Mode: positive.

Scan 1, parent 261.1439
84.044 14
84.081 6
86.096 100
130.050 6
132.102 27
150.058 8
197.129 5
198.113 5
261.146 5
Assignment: Level 3: C11H20N2O5 | [M+H]+ | gamma-Glutamylleucine or isomer | CC(C)CC(NC(=O)CCC(N)C(=O)O)C(=O)O. tR 68 s.
Annotated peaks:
- 84.044 C4H6NO+
- 86.096 C5H12N+
- 130.050 C5H8NO3+
- 132.102 C6H14NO2+
- 198.113 C10H16NO3+
- 261.146 precursor

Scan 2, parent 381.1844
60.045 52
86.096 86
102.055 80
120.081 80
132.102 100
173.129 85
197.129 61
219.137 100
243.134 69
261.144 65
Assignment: Ion C15H29N2O9+, likely [M+H]+ of C15H28N2O9; structure open. Likely class: Carboxylic acids and derivatives. Confidence 0.99. tR 70 s.
Annotated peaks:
- 60.045 C2H6NO+
- 86.096 C5H12N+
- 102.055 C4H8NO2+
- 120.081 C8H10N+
- 132.102 C6H14NO2+
- 173.129 C8H17N2O2+
- 197.129 C10H17N2O2+
- 219.137 C14H19O2+
- 243.134 C11H19N2O4+
- 261.144 C11H21N2O5+

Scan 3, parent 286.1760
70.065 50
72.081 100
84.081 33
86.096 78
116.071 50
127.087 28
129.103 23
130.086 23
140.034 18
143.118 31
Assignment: Ion C13H24N3O4+, likely [M+H]+ of C13H23N3O4; structure open. Confidence 0.99. tR 70 s.
Annotated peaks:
- 70.065 C4H8N+
- 72.081 C4H10N+
- 84.081 C5H10N+
- 86.096 C5H12N+
- 116.071 C5H10NO2+
- 127.087 C6H11N2O+
- 129.103 C6H13N2O+
- 130.086 C6H12NO2+
- 140.034 C6H6NO3+
- 143.118 C7H15N2O+

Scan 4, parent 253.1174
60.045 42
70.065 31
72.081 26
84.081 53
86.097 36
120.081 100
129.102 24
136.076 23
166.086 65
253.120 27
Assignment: Tentative: Ser-phe (C12H16N2O4, [M+H]+), NC(CO)C(=O)NC(Cc1ccccc1)C(=O)O, or a close isomer. (Organic acids and derivatives / Carboxylic acids and derivatives). tR 71 s.
Annotated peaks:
- 60.045 C2H6NO+
- 70.065 C4H8N+
- 72.081 C4H10N+
- 84.081 C5H10N+
- 86.097 C5H12N+
- 120.081 C8H10N+
- 129.102 C6H13N2O+
- 136.076 C8H10NO+
- 166.086 C9H12NO2+
- 253.120 precursor

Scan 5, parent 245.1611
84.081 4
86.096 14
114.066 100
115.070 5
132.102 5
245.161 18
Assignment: Ion C10H21N4O3+, likely [M+H]+ of C10H20N4O3; structure open. Likely class: Carboxylic acids and derivatives. Confidence 0.97. tR 71 s.
Annotated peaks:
- 84.081 C5H10N+
- 86.096 C5H12N+
- 114.066 C4H8N3O+
- 132.102 C6H14NO2+
- 245.161 precursor
Candidates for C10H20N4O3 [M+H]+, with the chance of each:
- CCC(C)C(NC(=O)CN(C)C(=N)N)C(=O)O: 0.11
- CC(C)CC(NC(=O)CN(C)C(=N)N)C(=O)O: 0.10
- not listed: 0.79

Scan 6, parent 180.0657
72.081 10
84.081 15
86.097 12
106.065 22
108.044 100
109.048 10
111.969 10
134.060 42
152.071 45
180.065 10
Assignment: The ion is C9H10NO3+. Confidence 0.99. tR 75 s.
Annotated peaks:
- 106.065 C7H8N+
- 108.044 C6H6NO+
- 134.060 C8H8NO+
- 152.071 C8H10NO2+
- 180.065 precursor

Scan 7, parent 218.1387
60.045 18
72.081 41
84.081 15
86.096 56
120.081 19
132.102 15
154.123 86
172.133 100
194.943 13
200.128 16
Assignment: The ion is C10H20NO4+. Likely class: Carboxylic acids and derivatives. Confidence 1.00. tR 75 s.
Annotated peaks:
- 60.045 C2H6NO+
- 72.081 C4H10N+
- 84.081 C5H10N+
- 86.096 C5H12N+
- 120.081 C8H10N+
- 132.102 C6H14NO2+
- 154.123 C9H16NO+
- 172.133 C9H18NO2+
- 200.128 C10H18NO3+

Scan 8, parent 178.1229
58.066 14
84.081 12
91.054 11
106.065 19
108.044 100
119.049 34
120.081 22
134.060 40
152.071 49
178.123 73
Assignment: The ion is C11H16NO+. Confidence 0.97. tR 78 s.
Annotated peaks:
- 58.066 C3H8N+
- 84.081 C5H10N+
- 91.054 C7H7+
- 106.065 C7H8N+
- 108.044 C6H6NO+
- 119.049 C8H7O+
- 120.081 C8H10N+
- 134.060 C8H8NO+
- 178.123 precursor

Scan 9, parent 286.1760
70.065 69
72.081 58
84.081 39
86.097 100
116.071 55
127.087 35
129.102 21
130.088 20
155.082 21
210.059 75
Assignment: Ion C13H24N3O4+, likely [M+H]+ of C13H23N3O4; structure open. Likely class: Carboxylic acids and derivatives. Confidence 0.98. tR 82 s.
Annotated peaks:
- 70.065 C4H8N+
- 72.081 C4H10N+
- 84.081 C5H10N+
- 86.097 C5H12N+
- 116.071 C5H10NO2+
- 127.087 C6H11N2O+
- 129.102 C6H13N2O+
- 155.082 C7H11N2O2+

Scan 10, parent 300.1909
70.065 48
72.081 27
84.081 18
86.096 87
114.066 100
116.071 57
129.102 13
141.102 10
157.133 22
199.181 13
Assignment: Ion C14H26N3O4+, likely [M+H]+ of C14H25N3O4; structure open. Confidence 0.99. tR 89 s.
Annotated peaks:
- 70.065 C4H8N+
- 72.081 C4H10N+
- 84.081 C5H10N+
- 86.096 C5H12N+
- 114.066 C4H8N3O+
- 116.071 C5H10NO2+
- 129.102 C6H13N2O+
- 141.102 C7H13N2O+
- 157.133 C8H17N2O+
- 199.181 C11H23N2O+
Candidates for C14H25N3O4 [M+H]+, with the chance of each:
- Ala-Ile-Pro, CCC(C)C(NC(=O)C(C)N)C(=O)N1CCCC1C(=O)O: 0.14
- not listed: 0.86

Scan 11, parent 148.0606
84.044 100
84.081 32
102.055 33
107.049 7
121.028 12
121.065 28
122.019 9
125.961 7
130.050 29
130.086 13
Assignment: [M+H]+ of C5H9NO4: glutamic acid, NC(CCC(=O)O)C(=O)O. Likely class: Carboxylic acids and derivatives. Confidence 0.93. tR 91 s.
Annotated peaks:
- 84.044 C4H6NO+
- 102.055 C4H8NO2+
- 130.050 C5H8NO3+
Candidates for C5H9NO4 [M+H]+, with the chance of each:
- glutamic acid, NC(CCC(=O)O)C(=O)O: 0.93
- not listed: 0.07

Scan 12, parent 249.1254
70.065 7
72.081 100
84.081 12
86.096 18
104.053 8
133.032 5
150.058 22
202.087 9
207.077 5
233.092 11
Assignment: The ion is C10H21N2O3S+. Confidence 1.00. tR 92 s.
Annotated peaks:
- 70.065 C4H8N+
- 72.081 C4H10N+
- 84.081 C5H10N+
- 86.096 C5H12N+
- 104.053 C4H10NS+
- 133.032 C5H9O2S+
- 150.058 C5H12NO2S+

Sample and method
Species: Mus musculus
MS platform: Q-Exactive
Preparation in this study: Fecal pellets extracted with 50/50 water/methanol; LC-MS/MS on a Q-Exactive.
Sample: treatment: room air control; genotype: LDLR knockout; time: collection 1; material: feces; setting: On counter; extract: 50/50 water/methanol; cage: 12; dose: 4 weeks; medium: high-fat diet; latitude and longitude as deposited: 32.84 N, 117.26 W
Project: Mouse Fecal Metabolites
Keywords: Mouse, Fecal, Feces
Repository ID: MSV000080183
